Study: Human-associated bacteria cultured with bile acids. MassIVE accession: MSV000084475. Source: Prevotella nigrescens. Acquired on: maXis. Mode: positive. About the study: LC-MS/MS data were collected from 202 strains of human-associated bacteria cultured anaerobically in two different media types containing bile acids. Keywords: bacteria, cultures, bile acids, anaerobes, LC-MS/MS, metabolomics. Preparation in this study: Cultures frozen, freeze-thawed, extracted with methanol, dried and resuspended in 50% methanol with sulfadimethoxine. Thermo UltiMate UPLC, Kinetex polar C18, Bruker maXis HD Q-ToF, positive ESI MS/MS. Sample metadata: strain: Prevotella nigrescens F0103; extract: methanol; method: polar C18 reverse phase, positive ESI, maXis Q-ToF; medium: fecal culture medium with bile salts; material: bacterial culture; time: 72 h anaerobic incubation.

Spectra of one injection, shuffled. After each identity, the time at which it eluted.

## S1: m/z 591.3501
m/z=242.1506 | h=100 | annotation=C11H20N3O3+; m/z=86.0973 | h=77 | annotation=C5H12N+; m/z=313.1877 | h=50 | annotation=C14H25N4O4+; m/z=120.0816 | h=46 | annotation=C8H10N+; m/z=131.1191 | h=38 | annotation=C6H15N2O+; m/z=191.1174 | h=25; m/z=225.1230 | h=23; m/z=200.1031 | h=20 | annotation=C8H14N3O3+; m/z=136.0769 | h=19 | annotation=C8H10NO+; m/z=279.1719 | h=18 | annotation=C15H23N2O3+; m/z=219.1118 | h=17; m/z=155.0810 | h=15; m/z=337.2240 | h=15; m/z=243.1521 | h=14; m/z=172.1093 | h=13 | annotation=C7H14N3O2+; m/z=214.1558 | h=13 | annotation=C10H20N3O2+; m/z=217.1335 | h=12 | annotation=C13H17N2O+; m/z=460.2560 | h=12 | annotation=C23H34N5O5+; m/z=314.1905 | h=11; m/z=212.1043 | h=10 | annotation=C9H14N3O3+; m/z=347.1735 | h=10 | annotation=C17H23N4O4+; m/z=213.0896 | h=9; m/z=226.1235 | h=9; m/z=182.0941 | h=9 | annotation=C8H12N3O2+; m/z=208.0977 | h=8 | annotation=C11H14NO3+; m/z=235.1445 | h=7 | annotation=C13H19N2O2+; m/z=300.1204 | h=6 | annotation=C12H18N3O6+; m/z=121.0836 | h=6
Annotation: Likely formula C29H46N6O7 ([M+H]+, ion C29H47N6O7+). Class: Polypeptides. Confidence 0.96. Retention time: 2.8 min.

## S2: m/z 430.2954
m/z=319.2410 | h=100 | annotation=C24H31+; m/z=337.2555 | h=78 | annotation=C24H33O+ (C2H7NO3 lost); m/z=227.1427 | h=61 | annotation=C16H19O+; m/z=213.1658 | h=47 | annotation=C16H21+; m/z=228.1451 | h=46; m/z=412.2859 | h=41 | annotation=C26H38NO3+ (H2O lost); m/z=241.2020 | h=30; m/z=209.1310 | h=28; m/z=171.1151 | h=27; m/z=133.0995 | h=26; m/z=157.1020 | h=25 | annotation=C12H13+; m/z=183.1141 | h=23; m/z=105.0693 | h=22 | annotation=C8H9+; m/z=338.2581 | h=22; m/z=223.1467 | h=21; m/z=413.3051 | h=21; m/z=196.1239 | h=19; m/z=249.0765 | h=19; m/z=199.1483 | h=19 | annotation=C15H19+; m/z=159.0848 | h=18; m/z=210.1420 | h=18; m/z=241.1593 | h=17 | annotation=C17H21O+; m/z=240.1879 | h=17; m/z=159.1134 | h=16; m/z=162.1438 | h=15; m/z=415.1153 | h=15; m/z=199.9850 | h=15; m/z=200.1401 | h=14
Annotation: The ion is C26H40NO4+. Confidence 0.99. Retention time: 4.3 min.

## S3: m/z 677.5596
m/z=184.0738 | h=100 | annotation=C5H15NO4P+; m/z=200.9520 | h=43; m/z=336.9258 | h=21; m/z=185.0773 | h=15; m/z=539.5228 | h=9; m/z=338.3360 | h=9; m/z=536.5039 | h=9 | annotation=C34H66NO3+; m/z=537.4965 | h=9; m/z=157.1383 | h=8; m/z=321.3121 | h=8; m/z=142.1233 | h=8 | annotation=C8H16NO+; m/z=240.2427 | h=7; m/z=439.2677 | h=7; m/z=264.2747 | h=7; m/z=133.9818 | h=7; m/z=430.9141 | h=7; m/z=296.2509 | h=7; m/z=263.2051 | h=6; m/z=301.1730 | h=6; m/z=404.9114 | h=6; m/z=206.1250 | h=6; m/z=240.9661 | h=6; m/z=327.1380 | h=6; m/z=143.1267 | h=6; m/z=276.0617 | h=6; m/z=418.7318 | h=6; m/z=463.2581 | h=6; m/z=326.3042 | h=6 | annotation=C20H40NO2+
Annotation: SM 32:0;O2, C37H77N2O6P, [M+H]+; sphingomyelin by its class-specific fragments. Sum composition; the individual chains are not resolved. Retention time: 6.5 min.

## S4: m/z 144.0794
m/z=144.0807 | h=100 | annotation=C10H10N+ precursor; m/z=91.0546 | h=96 | annotation=C7H7+ (C3H3N lost); m/z=115.0550 | h=67 | annotation=C9H7+ (CH3N lost); m/z=117.0571 | h=53; m/z=118.0649 | h=51 | annotation=C8H8N+ (C2H2 lost); m/z=117.0705 | h=34 | annotation=C9H9+ (HCN lost); m/z=116.0577 | h=22; m/z=118.9435 | h=14; m/z=142.0659 | h=13; m/z=127.0549 | h=12 | annotation=C10H7+ (NH3 lost); m/z=128.0494 | h=10 | annotation=C9H6N+ (CH4 lost); m/z=141.0582 | h=10; m/z=118.0319 | h=8; m/z=137.0147 | h=8; m/z=119.0690 | h=7; m/z=102.9718 | h=6; m/z=114.0479 | h=6; m/z=81.9612 | h=6; m/z=77.0401 | h=6 | annotation=C6H5+ (C4H5N lost); m/z=84.9635 | h=6; m/z=89.0369 | h=5; m/z=78.9985 | h=5
Annotation: The ion is C10H10N+. Confidence 0.91. Retention time: 2.1 min.

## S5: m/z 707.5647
m/z=566.5489 | h=100; m/z=567.5558 | h=58; m/z=184.0748 | h=44 | annotation=C5H15NO4P+; m/z=564.5358 | h=34 | annotation=C36H70NO3+; m/z=340.3245 | h=18 | annotation=C21H42NO2+; m/z=548.5394 | h=15; m/z=322.3133 | h=14 | annotation=C21H40NO+; m/z=565.5447 | h=12; m/z=280.3026 | h=11 | annotation=C19H38N+; m/z=83.0608 | h=8 | annotation=C4H7N2+; m/z=185.0755 | h=7; m/z=568.5636 | h=7; m/z=548.4999 | h=6; m/z=298.3174 | h=5; m/z=204.0945 | h=5; m/z=264.2678 | h=5 | annotation=C18H34N+; m/z=564.4803 | h=5 | annotation=C31H67NO5P+; m/z=646.9521 | h=4; m/z=269.2790 | h=4; m/z=453.0678 | h=4; m/z=243.2591 | h=4; m/z=200.9523 | h=4; m/z=184.8929 | h=4; m/z=163.0595 | h=4; m/z=275.2794 | h=4; m/z=97.1004 | h=4; m/z=473.0256 | h=4; m/z=226.9516 | h=3
Annotation: The ion is C38H80N2O7P+. Class: Organic phosphoric acids and derivatives. Confidence 0.96. Retention time: 6.5 min.

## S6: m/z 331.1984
m/z=86.0968 | h=100 | annotation=C5H12N+; m/z=200.1028 | h=45 | annotation=C8H14N3O3+; m/z=201.0857 | h=40; m/z=84.0452 | h=34 | annotation=C4H6NO+; m/z=131.1176 | h=27 | annotation=C6H15N2O+; m/z=218.1136 | h=17 | annotation=C8H16N3O4+; m/z=90.0553 | h=16 | annotation=C3H8NO2+; m/z=166.0879 | h=14 | annotation=C9H12NO2+; m/z=155.0850 | h=12 | annotation=C12H11+; m/z=176.1289 | h=12 | annotation=C8H18NO3+; m/z=211.1095 | h=11 | annotation=C10H15N2O3+; m/z=225.1226 | h=11 | annotation=C11H17N2O3+; m/z=183.0746 | h=11; m/z=129.1035 | h=10 | annotation=C6H13N2O+; m/z=219.0985 | h=9 | annotation=C8H15N2O5+; m/z=242.1506 | h=8 | annotation=C11H20N3O3+ (C3H7NO2 lost); m/z=234.1031 | h=7; m/z=110.0700 | h=7; m/z=83.0609 | h=7 | annotation=C4H7N2+; m/z=158.0936 | h=7 | annotation=C6H12N3O2+; m/z=174.1022 | h=7 | annotation=C10H12N3+; m/z=84.0824 | h=7 | annotation=C5H10N+; m/z=132.0818 | h=7 | annotation=C9H10N+; m/z=295.1356 | h=7; m/z=156.0702 | h=6; m/z=214.1250 | h=6; m/z=152.1467 | h=6; m/z=214.1607 | h=6
Annotation: Likely formula C14H26N4O5 ([M+H]+, ion C14H27N4O5+). Confidence 0.91. Retention time: 1.3 min.
Possible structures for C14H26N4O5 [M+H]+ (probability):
  Leu-Gln-Ala, CC(C)CC(N)C(=O)NC(CCC(N)=O)C(=O)NC(C)C(=O)O, p=15%
  Ile-Gln-Ala, CCC(C)C(N)C(=O)NC(CCC(N)=O)C(=O)NC(C)C(=O)O, p=13%
  something else, p=72%
